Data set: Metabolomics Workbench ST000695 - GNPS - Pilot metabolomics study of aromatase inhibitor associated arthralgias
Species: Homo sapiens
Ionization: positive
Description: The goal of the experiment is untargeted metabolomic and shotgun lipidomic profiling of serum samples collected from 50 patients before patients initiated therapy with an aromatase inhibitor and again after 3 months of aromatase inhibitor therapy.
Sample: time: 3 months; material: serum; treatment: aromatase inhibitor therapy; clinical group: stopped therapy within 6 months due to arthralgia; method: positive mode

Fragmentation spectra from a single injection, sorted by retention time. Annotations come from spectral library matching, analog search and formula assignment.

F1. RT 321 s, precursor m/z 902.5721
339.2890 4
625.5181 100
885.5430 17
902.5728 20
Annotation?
Likely formula C47H81O13P ([M+NH4]+, ion C47H85NO13P+). Likely class: Glycerophospholipids. (p = 1.00).
Peak formulas, by exact mass: 339.2890 C21H39O3+; 902.5728 C47H85NO13P+ precursor

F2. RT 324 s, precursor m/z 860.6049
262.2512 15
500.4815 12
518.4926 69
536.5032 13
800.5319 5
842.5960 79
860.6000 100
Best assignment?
C46H85NO13, [M+H]+: Hex2Cer 18:2;O2/16:0 or an isomer (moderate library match). Double-bond positions are not determined. Belongs to dihexosylceramide.
Peak formulas, by exact mass: 518.4926 C34H64NO2+; 536.5032 C34H66NO3+; 842.5960 C46H84NO12+

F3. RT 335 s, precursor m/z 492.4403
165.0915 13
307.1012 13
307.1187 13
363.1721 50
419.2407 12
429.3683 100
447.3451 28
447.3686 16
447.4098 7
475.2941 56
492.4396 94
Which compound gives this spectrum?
Unassigned.

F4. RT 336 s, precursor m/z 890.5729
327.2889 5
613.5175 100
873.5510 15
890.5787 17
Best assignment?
Likely formula C46H81O13P ([M+NH4]+, ion C46H85NO13P+). Likely class: Glycerophospholipids. (p = 0.99).
Peak formulas, by exact mass: 327.2889 C20H39O3+; 613.5175 C40H69O4+; 873.5510 C46H82O13P+; 890.5787 C46H85NO13P+ precursor

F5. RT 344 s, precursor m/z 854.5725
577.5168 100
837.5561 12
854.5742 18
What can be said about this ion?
Level 3: PI 34:1 | C43H81O13P | [M+NH4]+.
Peak formulas, by exact mass: 577.5168 C37H69O4+; 837.5561 C43H82O13P+; 854.5742 C43H85NO13P+ precursor

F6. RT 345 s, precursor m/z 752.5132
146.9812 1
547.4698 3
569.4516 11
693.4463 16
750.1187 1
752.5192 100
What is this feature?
Likely formula C40H76NO8P ([M+Na]+, ion C40H76NNaO8P+). (p = 0.98).
Peak formulas, by exact mass: 146.9812 C2H5NaO4P+; 693.4463 C37H67NaO8P+; 752.5192 C40H76NNaO8P+ precursor

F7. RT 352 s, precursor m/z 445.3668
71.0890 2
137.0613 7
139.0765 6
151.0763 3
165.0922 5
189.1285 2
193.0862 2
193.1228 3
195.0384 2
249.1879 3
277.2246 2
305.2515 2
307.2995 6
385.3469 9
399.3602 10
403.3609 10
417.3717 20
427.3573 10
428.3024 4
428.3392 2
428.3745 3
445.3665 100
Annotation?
Composition C29H49O3+; not identified further. (p = 0.97).
Peak formulas, by exact mass: 139.0765 C8H11O2+; 151.0763 C9H11O2+; 165.0922 C10H13O2+; 189.1285 C13H17O+; 193.0862 C11H13O3+; 193.1228 C12H17O2+; 307.2995 C21H39O+; 385.3469 C27H45O+; 403.3609 C27H47O2+; 417.3717 C28H49O2+; 427.3573 C29H47O2+; 445.3665 C29H49O3+ precursor

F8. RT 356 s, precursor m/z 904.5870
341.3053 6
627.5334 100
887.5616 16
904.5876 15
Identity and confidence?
Likely formula C47H83O13P ([M+NH4]+, ion C47H87NO13P+). Likely class: Glycerophospholipids. (p = 0.99).
Peak formulas, by exact mass: 341.3053 C21H41O3+; 627.5334 C41H71O4+; 887.5616 C47H84O13P+; 904.5876 C47H87NO13P+ precursor

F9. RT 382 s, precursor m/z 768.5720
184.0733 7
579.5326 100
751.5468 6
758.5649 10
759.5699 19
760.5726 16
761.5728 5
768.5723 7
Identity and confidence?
[M+NH4]+ of PG 34:0, C40H79O10P (rule-based lipid annotation). Sum composition; the individual chains are not resolved.
Peak formulas, by exact mass: 579.5326 C37H71O4+; 751.5468 C40H80O10P+; 768.5723 C40H83NO10P+ precursor

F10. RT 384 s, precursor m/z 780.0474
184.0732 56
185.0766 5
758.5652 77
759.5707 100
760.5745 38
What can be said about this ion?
No annotation.

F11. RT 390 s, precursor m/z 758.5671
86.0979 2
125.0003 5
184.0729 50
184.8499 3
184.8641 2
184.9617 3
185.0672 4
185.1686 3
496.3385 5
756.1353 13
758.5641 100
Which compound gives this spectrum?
Fragments are those of a phosphatidylcholine. Mass fits PC 34:2, C42H80NO8P, as [M+H]+. Only the total of carbons and double bonds is known.
Peak formulas, by exact mass: 125.0003 C2H6O4P+; 184.0729 C5H15NO4P+; 496.3385 C24H51NO7P+; 758.5641 C42H81NO8P+ precursor

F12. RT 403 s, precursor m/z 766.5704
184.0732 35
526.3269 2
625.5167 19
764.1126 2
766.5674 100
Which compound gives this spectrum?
Level 3: PC O-36:5 | C44H80NO7P | [M+H]+. Only the total of carbons and double bonds is known.
Peak formulas, by exact mass: 184.0732 C5H15NO4P+; 526.3269 C28H49NO6P+; 766.5674 C44H81NO7P+ precursor

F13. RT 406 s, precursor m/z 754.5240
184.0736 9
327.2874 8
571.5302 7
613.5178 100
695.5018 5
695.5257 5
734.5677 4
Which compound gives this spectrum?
No confident match or formula.

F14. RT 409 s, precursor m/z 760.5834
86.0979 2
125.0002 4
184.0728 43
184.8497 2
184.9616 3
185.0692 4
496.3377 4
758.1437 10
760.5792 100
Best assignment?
PC 34:1, C42H82NO8P, [M+H]+; phosphatidylcholine by its class-specific fragments. Only the total of carbons and double bonds is known.
Peak formulas, by exact mass: 125.0002 C2H6O4P+; 184.0728 C5H15NO4P+; 496.3377 C24H51NO7P+; 760.5792 C42H83NO8P+ precursor

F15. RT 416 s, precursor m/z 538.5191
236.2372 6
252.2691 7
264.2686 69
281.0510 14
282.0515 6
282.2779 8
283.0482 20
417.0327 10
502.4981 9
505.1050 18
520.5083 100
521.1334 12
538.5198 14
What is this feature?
Head-group and chain ions give ceramide: Cer 18:1;O2/16:0, C34H67NO3, [M+H]+.
Peak formulas, by exact mass: 236.2372 C16H30N+; 252.2691 C17H34N+; 264.2686 C18H34N+; 282.2779 C18H36NO+; 502.4981 C34H64NO+; 520.5083 C34H66NO2+; 538.5198 C34H68NO3+ precursor

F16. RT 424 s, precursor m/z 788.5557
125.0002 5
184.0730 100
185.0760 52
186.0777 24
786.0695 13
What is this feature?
ether phosphatidylcholine; PC O-38:8; C46H78NO7P; [M+H]+.
Peak formulas, by exact mass: 125.0002 C2H6O4P+; 184.0730 C5H15NO4P+

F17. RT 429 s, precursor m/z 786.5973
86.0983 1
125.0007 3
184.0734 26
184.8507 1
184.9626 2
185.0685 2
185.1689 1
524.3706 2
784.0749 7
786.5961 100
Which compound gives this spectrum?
phosphatidylcholine; PC 36:2; C44H84NO8P; [M+H]+.
Peak formulas, by exact mass: 125.0007 C2H6O4P+; 184.0734 C5H15NO4P+; 524.3706 C26H55NO7P+; 786.5961 C44H85NO8P+ precursor

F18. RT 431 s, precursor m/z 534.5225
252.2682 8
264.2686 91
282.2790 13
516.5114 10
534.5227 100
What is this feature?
Composition C35H68NO2+; not identified further. (p = 1.00).
Peak formulas, by exact mass: 252.2682 C17H34N+; 264.2686 C18H34N+; 282.2790 C18H36NO+; 534.5227 C35H68NO2+ precursor

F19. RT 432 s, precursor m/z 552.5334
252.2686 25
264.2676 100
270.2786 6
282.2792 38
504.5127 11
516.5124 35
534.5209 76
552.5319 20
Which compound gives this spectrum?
Cer 18:1;O2/17:0, C35H69NO3, [M+H]+; ceramide by its class-specific fragments.
Peak formulas, by exact mass: 252.2686 C17H34N+; 264.2676 C18H34N+; 270.2786 C17H36NO+; 282.2792 C18H36NO+; 504.5127 C34H66NO+; 516.5124 C35H66NO+; 552.5319 C35H70NO3+ precursor

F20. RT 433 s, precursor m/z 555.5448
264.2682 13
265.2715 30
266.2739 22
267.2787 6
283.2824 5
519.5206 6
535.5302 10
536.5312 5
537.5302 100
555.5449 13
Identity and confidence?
Unassigned.

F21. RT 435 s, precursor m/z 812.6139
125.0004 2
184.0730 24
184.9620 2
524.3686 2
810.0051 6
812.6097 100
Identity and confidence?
PC 38:3, C46H86NO8P, [M+H]+; phosphatidylcholine by its class-specific fragments.
Peak formulas, by exact mass: 125.0004 C2H6O4P+; 184.0730 C5H15NO4P+; 812.6097 C46H87NO8P+ precursor

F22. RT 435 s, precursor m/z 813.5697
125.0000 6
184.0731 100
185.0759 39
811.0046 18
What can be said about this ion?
No confident match or formula.

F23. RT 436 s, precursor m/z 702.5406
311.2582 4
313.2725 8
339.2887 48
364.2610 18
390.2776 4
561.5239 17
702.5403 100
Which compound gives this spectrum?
Likely formula C39H76NO7P ([M+H]+, ion C39H77NO7P+). Likely class: Glycerophospholipids. (p = 1.00).
Peak formulas, by exact mass: 311.2582 C19H35O3+; 313.2725 C19H37O3+; 339.2887 C21H39O3+; 364.2610 C18H39NO4P+; 390.2776 C20H41NO4P+; 561.5239 C37H69O3+; 702.5403 C39H77NO7P+ precursor

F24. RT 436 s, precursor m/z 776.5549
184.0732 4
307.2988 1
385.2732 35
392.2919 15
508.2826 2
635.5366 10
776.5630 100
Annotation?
Composition C45H79NO7P+; not identified further. (p = 1.00).
Peak formulas, by exact mass: 184.0732 C5H15NO4P+; 307.2988 C21H39O+; 392.2919 C20H43NO4P+; 508.2826 C27H43NO6P+; 776.5630 C45H79NO7P+ precursor

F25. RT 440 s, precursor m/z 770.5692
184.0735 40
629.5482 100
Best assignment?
Composition C43H81NO8P+; not identified further. (p = 0.97).
Peak formulas, by exact mass: 184.0735 C5H15NO4P+; 629.5482 C41H73O4+
